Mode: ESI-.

{"SpectrumId": "S1", "PrecursorMz": 369.1194, "Z": "1-", "Energy": 27.5, "masses": [59.014,71.014,83.014,87.009,87.045,96.960,113.996,115.004,115.041,174.017,175.025,253.110,309.098,369.119], "heights": [8,2,2,13,8,2,15,7,1,67,2,2,13,100], "label": ["C2H3O2-","","","C3H3O3-","C4H7O2-","","C4H2O4-•","C4H3O4-","","C6H6O6-•","","","C15H17O7- loss of C2H4O2","C17H21O9- precursor"]}
-> The ion is C17H21O9-.

{"SpectrumId": "S2", "PrecursorMz": 369.2438, "Z": "1-", "Energy": 27.5, "masses": [133.102,163.113,179.108,193.124,337.219,369.244], "heights": [4,100,20,19,12,59], "label": ["","C11H15O-","C11H15O2-","C12H17O2-","C23H29O2- loss of CH4O","C24H33O3- precursor"]}
-> Likely formula C24H34O3 ([M-H]-, ion C24H33O3-). Class: Benzene and substituted derivatives.

{"SpectrumId": "S3", "PrecursorMz": 371.0835, "Z": "1-", "Energy": 27.5, "masses": [59.014,61.010,71.014,72.993,73.030,75.009,81.035,85.030,87.009,89.025,93.035,99.009,127.040,143.035,161.045,165.040,179.056,191.056], "heights": [9,3,5,9,3,32,2,15,10,2,5,4,3,8,5,8,67,100], "label": ["C2H3O2-","","C3H3O2-","C2HO3-","","C2H3O3-","","C4H5O2-","C3H3O3-","","C6H5O-","","","C6H7O4-","C6H9O5-","C5H9O6-","C6H11O6-","C7H11O6-"]}
-> Level 4: C12H19O13-.

{"SpectrumId": "S4", "PrecursorMz": 371.0983, "Z": "1-", "Energy": 27.5, "masses": [59.014,71.014,89.025,101.025,125.024,147.045,191.035,209.045,371.098], "heights": [24,9,7,3,3,59,100,8,39], "label": ["C2H3O2-","C3H3O2-","C3H5O3-","","","C9H7O2-","C10H7O4-","C10H9O5-","C16H19O10- precursor"]}
-> Likely formula C16H20O10 ([M-H]-, ion C16H19O10-).
Chance of each structure for C16H20O10 [M-H]-: 10% CC1C(=O)c2c(O)cc(O)cc2OC1OC1OC(CO)C(O)C(O)C1O; 90% none of these

{"SpectrumId": "S5", "PrecursorMz": 371.1198, "Z": "1-", "Energy": 27.5, "masses": [85.030,87.009,93.035,127.040,191.056], "heights": [11,2,4,3,100], "label": ["C4H5O2-","","","","C7H11O6-"]}
-> Likely formula C13H24O12 ([M-H]-, ion C13H23O12-).

{"SpectrumId": "S6", "PrecursorMz": 371.1350, "Z": "1-", "Energy": 27.5, "masses": [59.014,71.014,72.993,85.030,89.024,101.024,113.024,119.035,120.997,371.135], "heights": [100,32,2,9,40,20,16,14,2,68], "label": ["C2H3O2-","C3H3O2-","","C4H5O2-","C3H5O3-","C4H5O3-","C5H5O3-","C4H7O4-","","C17H23O9- precursor"]}
-> Likely formula C17H24O9 ([M-H]-, ion C17H23O9-).

{"SpectrumId": "S7", "PrecursorMz": 371.1356, "Z": "1-", "Energy": 27.5, "masses": [59.014,61.988,72.993,87.009,92.101,96.960,121.067,130.042,131.050,147.045,149.061,191.035,209.046,209.082], "heights": [100,9,4,3,4,3,2,14,63,3,83,9,10,2], "label": ["C2H3O2-","","","","","","","C9H6O-•","C9H7O-","","C9H9O2-","C10H7O4-","C10H9O5-",""]}
-> The ion is C17H23O9-.
Chance of each structure for C15H20O7 [M+CH3COO]-: 25% OCC=Cc1ccc(OC2OC(CO)C(O)C(O)C2O)cc1; 75% none of these

{"SpectrumId": "S8", "PrecursorMz": 371.1497, "Z": "1-", "Energy": 27.5, "masses": [59.014,160.017,167.035,242.095,257.118,270.090,281.046,282.090,285.114,298.085,310.085,311.094,313.109,325.108,326.080,341.104,356.127,371.151], "heights": [32,13,11,23,14,22,10,8,21,15,10,9,11,15,20,100,47,71], "label": ["C2H3O2-","","C8H7O4-","C15H14O3-•","C16H17O3-","C16H14O4-•","","","C17H17O4- loss of C4H6O2","C17H14O5-•","","C18H15O5- loss of C3H8O","C18H17O5- loss of C3H6O","C19H17O5- loss of C2H6O","","C19H17O6- loss of C2H6","C20H20O6-•","C21H23O6- precursor"]}
-> Likely formula C21H24O6 ([M-H]-, ion C21H23O6-).

{"SpectrumId": "S9", "PrecursorMz": 371.1714, "Z": "1-", "Energy": 27.5, "masses": [59.014,71.014,101.024,161.046,311.151], "heights": [100,3,3,2,2], "label": ["C2H3O2-","","","",""]}
-> Likely formula C18H28O8 ([M-H]-, ion C18H27O8-).

{"SpectrumId": "S10", "PrecursorMz": 372.0936, "Z": "1-", "Energy": 27.5, "masses": [71.014,92.051,104.051,120.046,148.041,166.051,192.031,206.046,210.041,224.057,252.052], "heights": [2,2,12,23,100,40,20,5,24,9,8], "label": ["","","C7H6N-","C7H6NO-","C8H6NO2-","C8H8NO3-","C9H6NO4-","C10H8NO4-","C9H8NO5-","C10H10NO5-","C11H10NO6-"]}
-> Likely formula C15H19NO10 ([M-H]-, ion C15H18NO10-).

{"SpectrumId": "S11", "PrecursorMz": 373.1144, "Z": "1-", "Energy": 27.5, "masses": [57.035,81.035,83.014,123.045,125.024,149.025,149.061,151.004,167.035,193.051,211.062,329.089], "heights": [2,6,4,36,22,3,3,3,100,13,6,2], "label": ["","C5H5O-","","C7H7O2-","C6H5O3-","","","","C8H7O4-","C10H9O4-","C10H11O5-",""]}
-> Likely formula C16H22O10 ([M-H]-, ion C16H21O10-).

{"SpectrumId": "S12", "PrecursorMz": 373.1505, "Z": "1-", "Energy": 27.5, "masses": [59.014,71.014,73.030,85.029,101.024,106.042,113.024,151.077,161.046], "heights": [100,7,2,4,3,2,4,29,8], "label": ["C2H3O2-","C3H3O2-","","","","","","C9H11O2-","C6H9O5-"]}
-> Likely formula C17H26O9 ([M-H]-, ion C17H25O9-).

{"SpectrumId": "S13", "PrecursorMz": 373.1507, "Z": "1-", "Energy": 27.5, "masses": [59.014,71.014,73.030,82.954,83.014,85.030,89.025,101.024,113.025,123.045,125.024,167.035,181.051,193.051,196.074,211.098,358.128,373.151], "heights": [56,34,10,10,14,16,15,28,9,21,21,63,28,7,34,41,7,100], "label": ["C2H3O2-","C3H3O2-","C3H5O2-","","C4H3O2-","C4H5O2-","C3H5O3-","C4H5O3-","C5H5O3-","C7H7O2-","C6H5O3-","C8H7O4-","C9H9O4-","C10H9O4-","C10H12O4-•","C11H15O4-","C16H22O9-•","C17H25O9- precursor"]}
-> Likely formula C17H26O9 ([M-H]-, ion C17H25O9-).
Chance of each structure for C17H26O9 [M-H]-: 6% COc1cc(CCCOC2OC(CO)C(O)C(O)C2O)cc(OC)c1O (in silico); 4% COc1cc(CCCOC2OC(CO)C(O)C(O)C2O)cc(O)c1OC (in silico); 90% none of these

{"SpectrumId": "S14", "PrecursorMz": 373.1866, "Z": "1-", "Energy": 27.5, "masses": [55.019,57.034,59.014,71.014,73.029,83.014,85.029,86.001,87.009,89.024,95.014,99.009,101.024,113.024,185.118,211.134,343.249,373.187], "heights": [8,4,57,20,9,8,15,3,14,3,3,3,22,7,3,4,1,100], "label": ["C3H3O-","C3H5O-","C2H3O2-","C3H3O2-","","C4H3O2-","C4H5O2-","","","C3H5O3-","C5H3O2-","","C4H5O3-","C5H5O3-","","","","C18H29O8- precursor"]}
-> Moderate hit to 2-[2-[(Z)-pent-2-enyl]-3-[3,4,5-trihydroxy-6-(hydroxymethyl)oxan-2-yl]oxycyclopentyl]acetic acid, CCC=CCC1C(CC(=O)O)CCC1OC1OC(CO)C(O)C(O)C1O; C18H30O8 as [M-H]-. The formula is firmer than the structure. Class: Fatty Acyls. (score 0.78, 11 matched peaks).

{"SpectrumId": "S15", "PrecursorMz": 373.1870, "Z": "1-", "Energy": 27.5, "masses": [55.019,57.035,59.014,71.014,72.993,73.029,83.014,85.030,86.001,87.009,89.025,95.014,99.009,101.024,113.025,119.035,297.125,373.187], "heights": [7,3,47,22,1,8,10,14,1,11,7,1,3,21,5,1,1,100], "label": ["C3H3O-","","C2H3O2-","C3H3O2-","C2HO3-","C3H5O2-","C4H3O2-","C4H5O2-","","","C3H5O3-","C5H3O2-","","C4H5O3-","C5H5O3-","C4H7O4-","","C18H29O8- precursor"]}
-> Formula C18H30O8, ion [M-H]-. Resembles 2-[2-[(Z)-pent-2-enyl]-3-[3,4,5-trihydroxy-6-(hydroxymethyl)oxan-2-yl]oxycyclopentyl]acetic acid (CCC=CCC1C(CC(=O)O)CCC1OC1OC(CO)C(O)C(O)C1O) but not peak for peak; possibly an isomer. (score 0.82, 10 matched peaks).

{"SpectrumId": "S16", "PrecursorMz": 373.1871, "Z": "1-", "Energy": 27.5, "masses": [59.014,71.014,89.024], "heights": [100,3,3], "label": ["C2H3O2-","",""]}
-> Likely formula C18H30O8 ([M-H]-, ion C18H29O8-).

{"SpectrumId": "S17", "PrecursorMz": 375.1298, "Z": "1-", "Energy": 27.5, "masses": [59.014,71.014,72.993,75.009,85.030,89.024,96.960,101.024,107.050,113.025,119.035,135.045,153.056,315.109], "heights": [100,32,2,89,6,27,30,19,7,8,10,68,11,82], "label": ["C2H3O2-","C3H3O2-","","C2H3O3-","C4H5O2-","C3H5O3-","","C4H5O3-","C7H7O-","C5H5O3-","C4H7O4-","C8H7O2-","C8H9O3-","C14H19O8- loss of C2H4O2"]}
-> The ion is C16H23O10-.

{"SpectrumId": "S18", "PrecursorMz": 375.1301, "Z": "1-", "Energy": 27.5, "masses": [59.014,96.960,107.050,108.022,123.045,135.045,138.032,152.012,153.056,167.035], "heights": [100,8,5,4,8,39,5,4,59,8], "label": ["C2H3O2-","","C7H7O-","","C7H7O2-","C8H7O2-","","","C8H9O3-","C8H7O4-"]}
-> The ion is C16H23O10-. Class: Organooxygen compounds.

{"SpectrumId": "S19", "PrecursorMz": 375.1662, "Z": "1-", "Energy": 27.5, "masses": [58.006,59.014,71.014,85.029,89.024,95.050,101.024,107.050,113.024,119.035,139.113,151.113,177.092,185.118,193.124,195.103,213.114,375.167], "heights": [3,100,37,10,35,5,16,7,13,12,4,35,5,4,4,43,9,4], "label": ["","C2H3O2-","C3H3O2-","C4H5O2-","C3H5O3-","","C4H5O3-","","C5H5O3-","C4H7O4-","","C10H15O-","","","","C11H15O3-","","C17H27O9- precursor"]}
-> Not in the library, but it fragments like 12:4+3O fatty acyl hexoside (O=C(O)CC1CCC(=O)C1CC=CCCOC1OC(CO)C(O)C(O)C1O) offset by -12.0000 = -C. (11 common, 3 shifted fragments) Formula C17H28O9, [M-H]-. The scaffold is a hypothesis. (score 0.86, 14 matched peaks).

{"SpectrumId": "S20", "PrecursorMz": 375.1663, "Z": "1-", "Energy": 27.5, "masses": [55.019,57.035,59.014,71.014,72.993,73.030,83.014,85.030,89.024,95.014,101.024,113.025,119.035,125.061,191.056,337.093,357.156,375.166], "heights": [3,6,100,36,5,2,5,17,41,5,29,15,18,5,60,5,6,49], "label": ["","C3H5O-","C2H3O2-","C3H3O2-","C2HO3-","","C4H3O2-","C4H5O2-","C3H5O3-","C5H3O2-","C4H5O3-","C5H5O3-","C4H7O4-","C7H9O2-","C7H11O6-","","C17H25O8- loss of H2O","C17H27O9- precursor"]}
-> Likely formula C17H28O9 ([M-H]-, ion C17H27O9-).

{"SpectrumId": "S21", "PrecursorMz": 375.1664, "Z": "1-", "Energy": 27.5, "masses": [55.019,57.035,59.014,71.014,73.030,85.030,89.024,95.050,97.066,98.037,101.024,107.050,113.025,119.035,149.097,151.113,169.123,195.103], "heights": [5,3,67,32,5,12,23,7,3,13,15,10,12,7,6,100,15,82], "label": ["C3H3O-","C3H5O-","C2H3O2-","C3H3O2-","C3H5O2-","C4H5O2-","C3H5O3-","","C6H9O-","","C4H5O3-","C7H7O-","C5H5O3-","C4H7O4-","","C10H15O-","C10H17O2-","C11H15O3-"]}
-> Level 3: related to the [M-H]- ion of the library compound, CC(CCC1C(C(=O)O)=CC(=O)CC1(C)C)OC1OC(CO)C(O)C(O)C1O, with -C2H2 (-26.0157 Da). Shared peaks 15, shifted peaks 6. So [M-H]- of C17H28O9. Likely change: C2H2 fewer. The formula is firmer than the structure.

{"SpectrumId": "S22", "PrecursorMz": 375.1665, "Z": "1-", "Energy": 27.5, "masses": [59.014,71.014,85.030,89.024,101.024,113.024,149.045,163.113,181.124,225.114,243.123,375.166], "heights": [100,40,5,53,2,2,3,3,79,100,2,78], "label": ["C2H3O2-","C3H3O2-","C4H5O2-","C3H5O3-","","","","","C11H17O2-","C12H17O4-","","C17H27O9- precursor"]}
-> The ion is C17H27O9-.

{"SpectrumId": "S23", "PrecursorMz": 375.2025, "Z": "1-", "Energy": 27.5, "masses": [59.014,71.014,89.024,217.003], "heights": [100,2,9,3], "label": ["C2H3O2-","","C3H5O3-",""]}
-> The ion is C18H31O8-.

{"SpectrumId": "S24", "PrecursorMz": 377.1457, "Z": "1-", "Energy": 27.5, "masses": [59.014,71.014,85.030,89.024,101.024,113.025,119.035,125.097,133.030,135.045,153.092,161.025,169.087,179.035,197.082,215.093,341.088,377.146], "heights": [62,19,5,13,10,6,5,11,27,10,6,100,5,14,5,40,25,75], "label": ["C2H3O2-","C3H3O2-","C4H5O2-","C3H5O3-","C4H5O3-","C5H5O3-","C4H7O4-","C8H13O-","C8H5O2-","C8H7O2-","C9H13O2-","C9H5O3-","C9H13O3-","C9H7O4-","C10H13O4-","C10H15O5-","","C16H25O10- precursor"]}
-> Likely formula C16H26O10 ([M-H]-, ion C16H25O10-).

{"SpectrumId": "S25", "PrecursorMz": 377.1820, "Z": "1-", "Energy": 27.5, "masses": [57.035,59.014,61.988,83.050], "heights": [5,100,3,14], "label": ["C3H5O-","C2H3O2-","","C5H7O-"]}
-> Ion formula probably C17H29O9-.

{"SpectrumId": "S26", "PrecursorMz": 378.1408, "Z": "1-", "Energy": 27.5, "masses": [59.014,61.988,71.014,96.960,109.030,114.056,142.087,153.019,156.067,170.082,198.077,315.072], "heights": [55,43,4,30,10,100,3,16,78,4,4,6], "label": ["C2H3O2-","","","","C6H5O2-","C5H8NO2-","","C7H5O4-","C7H10NO3-","","C9H12NO4-","C13H15O9- loss of C2H9NO"]}
-> Ion formula probably C15H24NO10-.

{"SpectrumId": "S27", "PrecursorMz": 379.1977, "Z": "1-", "Energy": 27.5, "masses": [59.014,71.014,85.030,101.025,113.025,161.045,319.177], "heights": [100,4,3,4,3,2,18], "label": ["C2H3O2-","C3H3O2-","","","","","C15H27O7- loss of C2H4O2"]}
-> The ion is C17H31O9-.

{"SpectrumId": "S28", "PrecursorMz": 380.0262, "Z": "1-", "Energy": 27.5, "masses": [59.014,61.988,107.014,109.029,125.024,135.009,151.004,152.012,153.019,163.004,178.999,190.999,206.994,208.001,227.036,255.029,299.019,317.031], "heights": [12,19,15,100,15,10,48,23,30,61,28,35,30,12,16,16,14,72], "label": ["C2H3O2-","","","C6H5O2-","C6H5O3-","","","C7H4O4-•","C7H5O4-","","","","","","C13H7O4-","","",""]}
-> Formula only (level 4): ion C15H10NO11-; adduct uncertain.

{"SpectrumId": "S29", "PrecursorMz": 381.1769, "Z": "1-", "Energy": 27.5, "masses": [59.014,71.014,72.993,73.030,83.014,85.030,89.024,96.960,101.024,113.025,119.035,158.061,161.045,201.113,219.124,363.169,381.177], "heights": [69,29,4,5,5,10,23,2,22,11,11,1,2,4,8,3,100], "label": ["C2H3O2-","C3H3O2-","C2HO3-","C3H5O2-","C4H3O2-","C4H5O2-","C3H5O3-","","C4H5O3-","C5H5O3-","C4H7O4-","","C6H9O5-","","C10H19O5-","","C16H29O10- precursor"]}
-> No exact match. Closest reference: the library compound, CC(C)CCC(O)CCOC1OC(CO)C(O)C(O)C1OC1OC(CO)C(O)C(O)C1O ([M-H]- 469.2291), shifted by -88.0524 (-C4H8O2). 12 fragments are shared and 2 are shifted. Ion C16H29O10-, neutral C16H30O10. The scaffold is a hypothesis. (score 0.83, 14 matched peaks).

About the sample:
Species named by the depositors: Illicium henryi
Instrument: Q Exactive
Data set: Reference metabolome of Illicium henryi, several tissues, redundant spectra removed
